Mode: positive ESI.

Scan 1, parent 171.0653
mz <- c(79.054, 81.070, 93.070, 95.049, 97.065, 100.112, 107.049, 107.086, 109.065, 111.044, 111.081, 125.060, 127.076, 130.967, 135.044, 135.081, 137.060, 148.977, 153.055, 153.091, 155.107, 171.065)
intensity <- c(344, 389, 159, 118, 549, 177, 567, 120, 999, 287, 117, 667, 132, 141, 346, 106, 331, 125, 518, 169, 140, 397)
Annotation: C8H11O4+; most likely C8H10O4 as [M+H]+. No structure assigned. It comes off at 1.1 min.
Annotated peaks: 79.054: C6H7+ loss of C2H4O4 | 81.070: C6H9+ loss of C2H2O4 | 93.070: C7H9+ loss of CH2O4 | 95.049: C6H7O+ loss of C2H4O3 | 97.065: C6H9O+ loss of C2H2O3 | 107.049: C7H7O+ loss of CH2O2 + H2O | 109.065: C7H9O+ loss of CH2O3 | 111.044: C6H7O2+ loss of C2H4O2 | 125.060: C7H9O2+ loss of CH2O2 | 127.076: C7H11O2+ loss of CO2 | 135.044: C8H7O2+ loss of 2 H2O | 153.055: C8H9O3+ loss of H2O | 171.065: C8H11O4+ (precursor)

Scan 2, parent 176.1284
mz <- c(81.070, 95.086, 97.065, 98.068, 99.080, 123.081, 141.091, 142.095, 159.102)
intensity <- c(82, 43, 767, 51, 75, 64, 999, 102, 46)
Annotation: C8H18NO3+; most likely C8H14O3 as [M+NH4]+. No structure assigned. It comes off at 1.1 min.
Annotated peaks: 81.070: C6H9+ loss of C2H9NO3 | 95.086: C7H11+ loss of CH7NO3 | 97.065: C6H9O+ loss of C2H9NO2 | 99.080: C6H11O+ loss of C2H7NO2 | 123.081: C8H11O+ loss of 2 H2O + NH3 | 141.091: C8H13O2+ loss of H2O + NH3 | 159.102: C8H15O3+ loss of NH3
Chance of each structure for C8H14O3 [M+NH4]+: 5-ethyl-5-[(1R)-1-hydroxyethyl]oxolan-2-one, CCC1(C(C)O)CCC(=O)O1 (0.05) | 4-ethyl-5-oxohexanoic acid, CCC(CCC(=O)O)C(C)=O (0.05) | 6-(1-hydroxyethyl)-5-methyloxan-2-one, CC(O)C1OC(=O)CCC1C (0.04) | something else (0.86)

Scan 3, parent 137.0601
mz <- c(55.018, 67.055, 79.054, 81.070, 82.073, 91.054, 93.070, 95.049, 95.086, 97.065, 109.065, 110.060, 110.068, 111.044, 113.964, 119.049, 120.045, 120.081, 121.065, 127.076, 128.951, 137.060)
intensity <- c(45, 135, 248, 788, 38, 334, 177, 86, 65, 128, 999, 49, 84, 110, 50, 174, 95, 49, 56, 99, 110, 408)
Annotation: Ion formula C8H9O2+; adduct and structure open. It comes off at 1.4 min.
Annotated peaks: 55.018: C3H3O+ loss of C5H6O | 67.055: C5H7+ loss of C3H2O2 | 79.054: C6H7+ loss of C2H2O2 | 81.070: C6H9+ loss of C2O2 | 91.054: C7H7+ loss of CH2O2 | 93.070: C7H9+ loss of CO2 | 95.049: C6H7O+ loss of C2H2O | 109.065: C7H9O+ loss of CO | 111.044: C6H7O2+ loss of C2H2 | 119.049: C8H7O+ loss of H2O | 137.060: C8H9O2+ (precursor)

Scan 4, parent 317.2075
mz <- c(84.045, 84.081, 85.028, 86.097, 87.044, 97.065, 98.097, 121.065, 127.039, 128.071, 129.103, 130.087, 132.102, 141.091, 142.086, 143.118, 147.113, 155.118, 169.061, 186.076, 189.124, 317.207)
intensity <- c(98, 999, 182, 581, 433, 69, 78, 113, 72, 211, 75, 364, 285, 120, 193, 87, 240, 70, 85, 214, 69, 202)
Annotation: C15H29N2O5+; most likely C15H28N2O5 as [M+H]+. No structure assigned. It comes off at 1.2 min.
Annotated peaks: 84.045: C4H6NO+ | 84.081: C5H10N+ | 85.028: C4H5O2+ | 86.097: C5H12N+ | 87.044: C4H7O2+ | 97.065: C6H9O+ | 98.097: C6H12N+ | 121.065: C8H9O+ | 127.039: C6H7O3+ | 128.071: C6H10NO2+ | 129.103: C6H13N2O+ | 130.087: C6H12NO2+ | 132.102: C6H14NO2+ | 141.091: C8H13O2+ | 142.086: C7H12NO2+ | 143.118: C7H15N2O+ | 147.113: C6H15N2O2+ | 155.118: C8H15N2O+ | 169.061: C7H9N2O3+ | 186.076: C8H12NO4+ | 189.124: C8H17N2O3+ | 317.207: C15H29N2O5+ (precursor)
Chance of each structure for C15H28N2O5 [M+H]+: 9-[[(5S)-5-amino-5-carboxypentyl]amino]-9-oxononanoic acid, NC(CCCCNC(=O)CCCCCCCC(=O)O)C(=O)O (0.13) | 9-[[(1S)-5-amino-1-carboxypentyl]amino]-9-oxononanoic acid, NCCCCC(NC(=O)CCCCCCCC(=O)O)C(=O)O (in silico) (0.04) | something else (0.83)

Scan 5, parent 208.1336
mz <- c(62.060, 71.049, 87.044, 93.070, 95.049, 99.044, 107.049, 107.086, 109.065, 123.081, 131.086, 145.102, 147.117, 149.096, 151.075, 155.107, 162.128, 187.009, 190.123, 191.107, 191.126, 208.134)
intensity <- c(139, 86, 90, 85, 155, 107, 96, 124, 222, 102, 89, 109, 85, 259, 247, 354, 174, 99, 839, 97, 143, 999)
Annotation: Ion formula probably C12H18NO2+. It comes off at 1.2 min.
Annotated peaks: 62.060: C2H8NO+ | 71.049: C4H7O+ | 87.044: C4H7O2+ | 93.070: C7H9+ | 95.049: C6H7O+ | 99.044: C5H7O2+ | 107.049: C7H7O+ | 107.086: C8H11+ | 109.065: C7H9O+ loss of C5H9NO | 123.081: C8H11O+ loss of C4H7NO | 131.086: C10H11+ loss of C2H7NO2 | 145.102: C11H13+ loss of CH5NO2 | 147.117: C11H15+ loss of CH3NO2 | 149.096: C10H13O+ loss of C2H5NO | 151.075: C9H11O2+ loss of C3H7N | 155.107: C9H15O2+ loss of C3H3N | 162.128: C11H16N+ loss of CH2O2 | 190.123: C12H16NO+ loss of H2O | 191.107: C12H15O2+ loss of NH3 | 208.134: C12H18NO2+ (precursor)

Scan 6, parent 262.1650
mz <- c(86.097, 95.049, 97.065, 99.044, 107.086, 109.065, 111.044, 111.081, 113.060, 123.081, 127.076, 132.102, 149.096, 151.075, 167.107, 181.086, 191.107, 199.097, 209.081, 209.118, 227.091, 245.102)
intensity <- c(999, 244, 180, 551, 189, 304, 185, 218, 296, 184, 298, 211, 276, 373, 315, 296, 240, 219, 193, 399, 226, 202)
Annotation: Ion formula C12H24NO5+; adduct and structure open. It comes off at 1.1 min.
Annotated peaks: 95.049: C6H7O+ | 97.065: C6H9O+ | 99.044: C5H7O2+ | 107.086: C8H11+ | 109.065: C7H9O+ | 111.044: C6H7O2+ | 111.081: C7H11O+ | 113.060: C6H9O2+ | 123.081: C8H11O+ | 127.076: C7H11O2+ | 149.096: C10H13O+ | 151.075: C9H11O2+ | 167.107: C10H15O2+ loss of C2H9NO3 | 181.086: C10H13O3+ loss of C2H11NO2 | 191.107: C12H15O2+ loss of H9NO3 | 199.097: C10H15O4+ loss of C2H9NO | 209.118: C12H17O3+ loss of 2 H2O + NH3

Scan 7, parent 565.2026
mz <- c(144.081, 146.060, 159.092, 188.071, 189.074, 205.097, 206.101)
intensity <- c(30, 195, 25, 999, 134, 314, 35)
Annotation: Unassigned. It comes off at 1.0 min.

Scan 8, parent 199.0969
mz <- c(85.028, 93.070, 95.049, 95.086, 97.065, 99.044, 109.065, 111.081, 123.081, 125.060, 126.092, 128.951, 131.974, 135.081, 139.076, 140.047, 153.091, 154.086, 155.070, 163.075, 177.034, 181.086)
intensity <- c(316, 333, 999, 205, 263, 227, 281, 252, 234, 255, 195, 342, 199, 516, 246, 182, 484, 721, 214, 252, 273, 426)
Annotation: Ion formula C10H15O4+; adduct and structure open. It comes off at 1.3 min.
Annotated peaks: 85.028: C4H5O2+ | 93.070: C7H9+ | 95.049: C6H7O+ | 95.086: C7H11+ | 97.065: C6H9O+ | 99.044: C5H7O2+ | 109.065: C7H9O+ loss of C3H6O3 | 111.081: C7H11O+ loss of C3H4O3 | 123.081: C8H11O+ loss of C2H4O3 | 125.060: C7H9O2+ loss of C3H6O2 | 135.081: C9H11O+ loss of CH2O2 + H2O | 139.076: C8H11O2+ loss of C2H4O2 | 140.047: C7H8O3+• | 153.091: C9H13O2+ loss of CH2O2 | 155.070: C8H11O3+ loss of C2H4O | 163.075: C10H11O2+ loss of 2 H2O | 181.086: C10H13O3+ loss of H2O

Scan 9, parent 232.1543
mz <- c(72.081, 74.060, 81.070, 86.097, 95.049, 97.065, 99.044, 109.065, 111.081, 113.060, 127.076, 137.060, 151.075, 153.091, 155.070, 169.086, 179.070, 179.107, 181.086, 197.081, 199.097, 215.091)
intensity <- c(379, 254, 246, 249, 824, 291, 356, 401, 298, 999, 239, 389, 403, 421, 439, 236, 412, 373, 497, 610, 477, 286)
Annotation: Ion formula C11H22NO4+; adduct and structure open. It comes off at 1.3 min.
Annotated peaks: 81.070: C6H9+ | 95.049: C6H7O+ | 97.065: C6H9O+ | 99.044: C5H7O2+ | 109.065: C7H9O+ | 111.081: C7H11O+ | 113.060: C6H9O2+ | 127.076: C7H11O2+ | 137.060: C8H9O2+ loss of C3H13NO2 | 151.075: C9H11O2+ loss of C2H11NO2 | 153.091: C9H13O2+ loss of C2H9NO2 | 155.070: C8H11O3+ loss of C3H11NO | 169.086: C9H13O3+ loss of C2H9NO | 179.107: C11H15O2+ loss of 2 H2O + NH3

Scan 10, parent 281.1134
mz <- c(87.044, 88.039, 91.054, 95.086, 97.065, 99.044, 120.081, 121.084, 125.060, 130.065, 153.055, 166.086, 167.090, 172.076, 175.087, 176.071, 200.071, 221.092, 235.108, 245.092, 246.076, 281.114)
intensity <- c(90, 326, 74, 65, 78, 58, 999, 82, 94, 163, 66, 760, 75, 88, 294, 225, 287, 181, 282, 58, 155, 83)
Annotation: [M+H]+ of C13H16N2O5. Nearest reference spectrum Asp-Phe, NC(CC(=O)O)C(O)=NC(Cc1ccccc1)C(=O)O; the fit is partial, so an isomer is as likely. It comes off at 1.2 min.
Annotated peaks: 88.039: C3H6NO2+ | 91.054: C7H7+ | 120.081: C8H10N+ | 130.065: C9H8N+ | 166.086: C9H12NO2+ | 172.076: C11H10NO+ | 175.087: C10H11N2O+ | 176.071: C10H10NO2+ | 200.071: C12H10NO2+ loss of CH7NO3 | 221.092: C11H13N2O3+ loss of C2H4O2 | 235.108: C12H15N2O3+ loss of CH2O2 | 245.092: C13H13N2O3+ loss of 2 H2O | 246.076: C13H12NO4+ loss of H2O + NH3 | 281.114: C13H17N2O5+ (precursor)

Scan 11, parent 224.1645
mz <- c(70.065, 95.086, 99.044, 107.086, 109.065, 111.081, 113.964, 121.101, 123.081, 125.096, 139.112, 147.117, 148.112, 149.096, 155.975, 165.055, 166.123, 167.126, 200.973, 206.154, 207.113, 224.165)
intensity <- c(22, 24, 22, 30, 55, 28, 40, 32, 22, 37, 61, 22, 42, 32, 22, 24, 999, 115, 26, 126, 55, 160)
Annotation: Ion formula C13H22NO2+; adduct and structure open. It comes off at 1.1 min.
Annotated peaks: 109.065: C7H9O+ | 139.112: C9H15O+ loss of C4H7NO | 148.112: C10H14N+ loss of C3H8O2 | 166.123: C10H16NO+ loss of C3H6O | 206.154: C13H20NO+ loss of H2O | 224.165: C13H22NO2+ (precursor)

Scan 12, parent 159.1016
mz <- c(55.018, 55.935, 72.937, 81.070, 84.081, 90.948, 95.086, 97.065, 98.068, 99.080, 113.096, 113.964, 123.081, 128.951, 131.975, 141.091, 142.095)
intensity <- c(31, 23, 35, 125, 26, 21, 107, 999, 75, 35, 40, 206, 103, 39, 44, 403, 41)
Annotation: C8H15O3+; most likely C8H14O3 as [M+H]+. No structure assigned. It comes off at 1.2 min.
Annotated peaks: 81.070: C6H9+ loss of C2H6O3 | 95.086: C7H11+ loss of CH2O2 + H2O | 97.065: C6H9O+ loss of C2H6O2 | 113.096: C7H13O+ loss of CH2O2 | 123.081: C8H11O+ loss of 2 H2O | 141.091: C8H13O2+ loss of H2O

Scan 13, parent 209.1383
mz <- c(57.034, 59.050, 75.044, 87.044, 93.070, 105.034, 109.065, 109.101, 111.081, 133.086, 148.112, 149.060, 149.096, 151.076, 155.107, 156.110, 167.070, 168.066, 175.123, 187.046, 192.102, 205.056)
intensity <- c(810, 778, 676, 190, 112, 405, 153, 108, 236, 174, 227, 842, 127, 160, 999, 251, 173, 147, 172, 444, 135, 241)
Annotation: C9H21O5+; most likely C9H20O5 as [M+H]+. No structure assigned. It comes off at 1.0 min.
Annotated peaks: 57.034: C3H5O+ | 59.050: C3H7O+ | 75.044: C3H7O2+ | 87.044: C4H7O2+ | 93.070: C7H9+ | 109.065: C7H9O+ | 109.101: C8H13+ | 111.081: C7H11O+ loss of C2H10O4 | 133.086: C6H13O3+ loss of C3H8O2 | 155.107: C9H15O2+ loss of 3 H2O

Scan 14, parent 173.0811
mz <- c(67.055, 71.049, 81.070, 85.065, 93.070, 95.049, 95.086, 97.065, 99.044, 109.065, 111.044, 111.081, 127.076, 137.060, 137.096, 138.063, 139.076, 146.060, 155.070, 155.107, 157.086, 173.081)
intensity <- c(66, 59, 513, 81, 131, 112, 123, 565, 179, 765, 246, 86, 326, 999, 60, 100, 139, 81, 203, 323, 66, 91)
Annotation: Ion formula C8H13O4+; adduct and structure open. It comes off at 1.3 min.
Annotated peaks: 67.055: C5H7+ | 71.049: C4H7O+ | 81.070: C6H9+ loss of C2H4O4 | 85.065: C5H9O+ loss of C3H4O3 | 93.070: C7H9+ loss of CH4O4 | 95.049: C6H7O+ loss of C2H6O3 | 95.086: C7H11+ loss of CH2O4 | 97.065: C6H9O+ loss of C2H4O3 | 99.044: C5H7O2+ loss of C3H6O2 | 109.065: C7H9O+ loss of CH2O2 + H2O | 111.044: C6H7O2+ loss of C2H6O2 | 111.081: C7H11O+ loss of CH2O3 | 127.076: C7H11O2+ loss of CH2O2 | 137.060: C8H9O2+ loss of 2 H2O | 155.070: C8H11O3+ loss of H2O | 173.081: C8H13O4+ (precursor)

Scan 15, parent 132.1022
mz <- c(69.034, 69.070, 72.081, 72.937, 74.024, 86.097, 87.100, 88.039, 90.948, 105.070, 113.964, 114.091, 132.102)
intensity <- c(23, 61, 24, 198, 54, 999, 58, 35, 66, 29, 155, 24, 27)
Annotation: C6H14NO2+; most likely C6H13NO2 as [M+H]+. No structure assigned. It comes off at 1.1 min.
Annotated peaks: 69.070: C5H9+ loss of CH5NO2 | 74.024: C2H4NO2+ loss of C4H10 | 86.097: C5H12N+ loss of CH2O2 | 132.102: C6H14NO2+ (precursor)
Chance of each structure for C6H13NO2 [M+H]+: Leucine, CC(C)CC(N)C(=O)O (0.22) | Isoleucine, CCC(C)C(N)C(=O)O (0.12) | Norleucine, CCCCC(N)C(=O)O (0.05) | something else (0.61)

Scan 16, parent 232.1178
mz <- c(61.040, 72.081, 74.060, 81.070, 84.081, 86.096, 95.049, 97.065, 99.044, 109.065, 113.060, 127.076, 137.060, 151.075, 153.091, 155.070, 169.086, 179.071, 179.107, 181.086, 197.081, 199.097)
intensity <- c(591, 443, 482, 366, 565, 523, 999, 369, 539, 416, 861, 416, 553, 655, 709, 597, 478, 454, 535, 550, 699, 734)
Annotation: Ion formula probably C10H18NO5+. It comes off at 1.4 min.
Annotated peaks: 72.081: C4H10N+ | 74.060: C3H8NO+ | 81.070: C6H9+ | 84.081: C5H10N+ | 86.096: C5H12N+ | 95.049: C6H7O+ | 97.065: C6H9O+ | 99.044: C5H7O2+ | 109.065: C7H9O+ | 113.060: C6H9O2+ | 127.076: C7H11O2+ | 137.060: C8H9O2+ loss of C2H9NO3 | 151.075: C9H11O2+ loss of CH7NO3 | 153.091: C9H13O2+ loss of CH5NO3 | 155.070: C8H11O3+ loss of C2H7NO2 | 169.086: C9H13O3+ loss of CH5NO2 | 179.071: C10H11O3+ loss of 2 H2O + NH3 | 197.081: C10H13O4+ loss of H2O + NH3

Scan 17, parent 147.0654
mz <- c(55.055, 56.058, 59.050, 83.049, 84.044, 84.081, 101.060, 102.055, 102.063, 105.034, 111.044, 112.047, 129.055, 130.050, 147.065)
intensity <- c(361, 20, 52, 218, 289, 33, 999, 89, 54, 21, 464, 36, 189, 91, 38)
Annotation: [M+H]+ of adipic acid (C6H10O4); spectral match. O=C(O)CCCCC(=O)O. It comes off at 1.0 min.
Annotated peaks: 55.055: C4H7+ loss of C2H4O4 | 59.050: C3H7O+ loss of C3H4O3 | 83.049: C5H7O+ loss of CH2O2 + H2O | 101.060: C5H9O2+ loss of CH2O2 | 111.044: C6H7O2+ loss of 2 H2O | 129.055: C6H9O3+ loss of H2O | 147.065: C6H11O4+ (precursor)

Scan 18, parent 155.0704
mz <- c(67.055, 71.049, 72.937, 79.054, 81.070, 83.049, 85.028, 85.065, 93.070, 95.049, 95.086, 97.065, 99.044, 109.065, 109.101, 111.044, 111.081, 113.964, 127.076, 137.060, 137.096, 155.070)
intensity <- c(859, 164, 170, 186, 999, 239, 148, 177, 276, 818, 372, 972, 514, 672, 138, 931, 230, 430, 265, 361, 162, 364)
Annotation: Ion formula C8H11O3+; adduct and structure open. It comes off at 1.4 min.
Annotated peaks: 67.055: C5H7+ loss of C3H4O3 | 71.049: C4H7O+ loss of C4H4O2 | 79.054: C6H7+ loss of C2H4O3 | 81.070: C6H9+ loss of C2H2O3 | 83.049: C5H7O+ loss of C3H4O2 | 85.028: C4H5O2+ loss of C4H6O | 85.065: C5H9O+ loss of C3H2O2 | 93.070: C7H9+ loss of CH2O3 | 95.049: C6H7O+ loss of C2H4O2 | 97.065: C6H9O+ loss of C2H2O2 | 99.044: C5H7O2+ loss of C3H4O | 109.065: C7H9O+ loss of CH2O2 | 111.044: C6H7O2+ loss of C2H4O | 111.081: C7H11O+ loss of CO2 | 127.076: C7H11O2+ loss of CO | 137.060: C8H9O2+ loss of H2O | 155.070: C8H11O3+ (precursor)

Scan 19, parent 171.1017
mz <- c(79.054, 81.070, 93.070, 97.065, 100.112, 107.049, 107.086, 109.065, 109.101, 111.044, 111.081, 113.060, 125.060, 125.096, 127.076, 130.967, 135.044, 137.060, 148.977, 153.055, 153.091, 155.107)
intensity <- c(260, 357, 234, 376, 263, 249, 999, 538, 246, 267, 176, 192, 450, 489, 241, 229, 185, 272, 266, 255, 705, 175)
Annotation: Ion formula C9H15O3+; adduct and structure open. It comes off at 1.1 min.
Annotated peaks: 79.054: C6H7+ loss of C3H8O3 | 81.070: C6H9+ loss of C3H6O3 | 93.070: C7H9+ loss of C2H6O3 | 97.065: C6H9O+ loss of C3H6O2 | 107.049: C7H7O+ loss of C2H8O2 | 107.086: C8H11+ loss of CH2O2 + H2O | 109.065: C7H9O+ loss of C2H6O2 | 109.101: C8H13+ loss of CH2O3 | 111.044: C6H7O2+ loss of C3H8O | 111.081: C7H11O+ loss of C2H4O2 | 113.060: C6H9O2+ loss of C3H6O | 125.060: C7H9O2+ loss of C2H6O | 125.096: C8H13O+ loss of CH2O2 | 127.076: C7H11O2+ loss of C2H4O | 137.060: C8H9O2+ loss of CH6O | 153.091: C9H13O2+ loss of H2O

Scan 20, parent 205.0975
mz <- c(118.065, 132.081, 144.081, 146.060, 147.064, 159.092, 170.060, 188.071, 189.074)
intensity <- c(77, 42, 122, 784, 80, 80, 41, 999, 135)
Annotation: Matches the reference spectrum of Tryptophan. Formula C11H12N2O2, ion [M+H]+, structure NC(Cc1c[nH]c2ccccc12)C(=O)O. The spectrum does not separate it from O=C(O)CNCc1c[nH]c2ccccc12. It comes off at 1.1 min.
Annotated peaks: 118.065: C8H8N+ loss of C3H5NO2 | 132.081: C9H10N+ loss of C2H3NO2 | 144.081: C10H10N+ loss of CH3NO2 | 146.060: C9H8NO+ loss of C2H5NO | 159.092: C10H11N2+ loss of CH2O2 | 170.060: C11H8NO+ loss of H2O + NH3 | 188.071: C11H10NO2+ loss of NH3

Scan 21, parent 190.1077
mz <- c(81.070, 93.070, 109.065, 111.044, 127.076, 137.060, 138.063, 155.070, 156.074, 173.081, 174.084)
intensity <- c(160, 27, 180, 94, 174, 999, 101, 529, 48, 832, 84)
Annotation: C8H16NO4+; most likely C8H12O4 as [M+NH4]+. No structure assigned. It comes off at 1.4 min.
Annotated peaks: 81.070: C6H9+ | 109.065: C7H9O+ loss of CH7NO3 | 111.044: C6H7O2+ loss of C2H9NO2 | 127.076: C7H11O2+ loss of CH5NO2 | 137.060: C8H9O2+ loss of 2 H2O + NH3 | 155.070: C8H11O3+ loss of H2O + NH3 | 173.081: C8H13O4+ loss of NH3

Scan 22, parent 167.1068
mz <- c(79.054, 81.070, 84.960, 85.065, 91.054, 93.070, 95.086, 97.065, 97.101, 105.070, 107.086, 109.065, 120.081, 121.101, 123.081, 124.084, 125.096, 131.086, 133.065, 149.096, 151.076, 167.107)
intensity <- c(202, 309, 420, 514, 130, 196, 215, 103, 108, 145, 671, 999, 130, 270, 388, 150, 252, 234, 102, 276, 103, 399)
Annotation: Precursor ion composition C10H15O2+; no structure assigned. It comes off at 1.4 min.
Annotated peaks: 79.054: C6H7+ loss of C4H8O2 | 81.070: C6H9+ loss of C4H6O2 | 85.065: C5H9O+ loss of C5H6O | 91.054: C7H7+ loss of C3H8O2 | 93.070: C7H9+ loss of C3H6O2 | 95.086: C7H11+ loss of C3H4O2 | 97.065: C6H9O+ loss of C4H6O | 97.101: C7H13+ loss of C3H2O2 | 105.070: C8H9+ loss of C2H6O2 | 107.086: C8H11+ loss of C2H4O2 | 109.065: C7H9O+ loss of C3H6O | 121.101: C9H13+ loss of CH2O2 | 123.081: C8H11O+ loss of C2H4O | 125.096: C8H13O+ loss of C2H2O | 131.086: C10H11+ loss of 2 H2O | 133.065: C9H9O+ loss of CH6O | 149.096: C10H13O+ loss of H2O | 151.076: C9H11O2+ loss of CH4 | 167.107: C10H15O2+ (precursor)

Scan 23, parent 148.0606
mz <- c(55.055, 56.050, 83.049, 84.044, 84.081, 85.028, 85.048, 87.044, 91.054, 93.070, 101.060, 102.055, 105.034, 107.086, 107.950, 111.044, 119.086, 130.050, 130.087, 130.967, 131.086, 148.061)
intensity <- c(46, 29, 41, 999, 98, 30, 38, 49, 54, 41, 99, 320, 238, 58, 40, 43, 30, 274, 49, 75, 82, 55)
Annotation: Level 3: C5H9NO4 | [M+H]+ | glutamic acid or isomer | NC(CCC(=O)O)C(=O)O. It comes off at 1.3 min.
Annotated peaks: 56.050: C3H6N+ loss of C2H4O4 | 84.044: C4H6NO+ loss of CH2O2 + H2O | 85.028: C4H5O2+ loss of CH5NO2 | 102.055: C4H8NO2+ loss of CH2O2 | 130.050: C5H8NO3+ loss of H2O | 148.061: C5H10NO4+ (precursor)

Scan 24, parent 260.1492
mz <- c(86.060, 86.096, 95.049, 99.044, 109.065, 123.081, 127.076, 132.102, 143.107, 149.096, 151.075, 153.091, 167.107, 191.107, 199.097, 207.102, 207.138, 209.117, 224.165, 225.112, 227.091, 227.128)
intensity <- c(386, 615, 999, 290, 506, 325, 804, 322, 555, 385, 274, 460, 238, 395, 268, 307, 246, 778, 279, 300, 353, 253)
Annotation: Ion formula probably C12H22NO5+. It comes off at 1.3 min.
Annotated peaks: 86.060: C4H8NO+ | 86.096: C5H12N+ | 95.049: C6H7O+ | 99.044: C5H7O2+ | 109.065: C7H9O+ | 123.081: C8H11O+ | 127.076: C7H11O2+ | 132.102: C6H14NO2+ | 143.107: C8H15O2+ | 149.096: C10H13O+ | 151.075: C9H11O2+ | 153.091: C9H13O2+ | 167.107: C10H15O2+ loss of C2H7NO3 | 199.097: C10H15O4+ loss of C2H7NO | 207.102: C12H15O3+ loss of 2 H2O + NH3 | 225.112: C12H17O4+ loss of H2O + NH3

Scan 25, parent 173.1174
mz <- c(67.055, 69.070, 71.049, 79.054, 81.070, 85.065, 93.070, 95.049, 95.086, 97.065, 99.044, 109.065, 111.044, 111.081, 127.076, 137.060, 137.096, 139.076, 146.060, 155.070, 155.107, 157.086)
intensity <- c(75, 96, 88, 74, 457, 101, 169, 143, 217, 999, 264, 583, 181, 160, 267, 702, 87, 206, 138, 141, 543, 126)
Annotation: C9H17O3+; most likely C9H16O3 as [M+H]+. No structure assigned. It comes off at 1.3 min.
Annotated peaks: 67.055: C5H7+ | 69.070: C5H9+ | 71.049: C4H7O+ | 79.054: C6H7+ loss of C3H10O3 | 81.070: C6H9+ loss of C3H8O3 | 85.065: C5H9O+ loss of C4H8O2 | 93.070: C7H9+ loss of C2H8O3 | 95.049: C6H7O+ loss of C3H10O2 | 95.086: C7H11+ loss of C2H6O3 | 97.065: C6H9O+ loss of C3H8O2 | 99.044: C5H7O2+ loss of C4H10O | 109.065: C7H9O+ loss of C2H8O2 | 111.044: C6H7O2+ loss of C3H10O | 111.081: C7H11O+ loss of C2H6O2 | 127.076: C7H11O2+ loss of C2H6O | 137.096: C9H13O+ loss of 2 H2O | 139.076: C8H11O2+ loss of CH6O | 155.107: C9H15O2+ loss of H2O | 157.086: C8H13O3+ loss of CH4

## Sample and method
Source: Homo sapiens
Mass spectrometer: Q Exactive
Study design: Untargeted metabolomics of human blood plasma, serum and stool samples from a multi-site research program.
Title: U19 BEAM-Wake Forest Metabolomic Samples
Tags: Serum, Plasma, Fecal
